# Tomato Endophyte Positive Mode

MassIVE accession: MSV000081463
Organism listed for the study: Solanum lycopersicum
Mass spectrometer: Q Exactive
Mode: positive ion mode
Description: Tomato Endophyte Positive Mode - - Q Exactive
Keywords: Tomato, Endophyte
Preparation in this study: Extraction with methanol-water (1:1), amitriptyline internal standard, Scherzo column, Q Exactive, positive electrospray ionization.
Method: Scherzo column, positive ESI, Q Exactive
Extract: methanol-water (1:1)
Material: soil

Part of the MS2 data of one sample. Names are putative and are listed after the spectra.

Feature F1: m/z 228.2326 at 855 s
	228.2327|100 "C14H30NO+ precursor"
	84.0811|19 "C5H10N+"
	70.0655|15 "C4H8N+"
	83.0857|14 "C6H11+"
	97.1014|5 "C7H13+"
	71.0858|3 "C5H11+"
	210.2223|3 "C14H28N+ loss of H2O"
	119.9032|2
Feature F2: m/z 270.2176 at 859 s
	225.1604|100 "C12H21N2O2+ loss of C2H7N"
	270.2177|69 "C14H28N3O2+ precursor"
	168.1024|27 "C9H14NO2+"
	207.1495|16 "C12H19N2O+ loss of C2H9NO"
	140.1073|10 "C8H14NO+"
	98.0603|8 "C5H8NO+"
	126.0919|8 "C7H12NO+"
	167.1187|5 "C9H15N2O+"
	86.0966|4 "C5H12N+"
Feature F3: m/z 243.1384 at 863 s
	243.1382|100 "C16H19O2+ precursor"
	200.1200|70 "C14H16O+•"
	215.1441|15 "C15H19O+ loss of CO"
	185.0963|8 "C13H13O+ loss of C3H6O"
	157.1022|3 "C12H13+ loss of C4H6O2"
	183.1169|2
	187.1121|2
	225.1278|2
	115.0759|2
	137.0970|2
	185.1341|2
	109.1017|2

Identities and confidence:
F1 (228.2326): C14H30NO+; most likely C14H29NO as [M+H]+. No structure assigned.
Possible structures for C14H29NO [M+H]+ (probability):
- 0.15 N-tetradecylidenehydroxylamine, CCCCCCCCCCCCCC=NO
- 0.85 other
F2 (270.2176): C14H28N3O2+; most likely C14H27N3O2 as [M+H]+. No structure assigned.
F3 (243.1384): The ion is C16H19O2+.
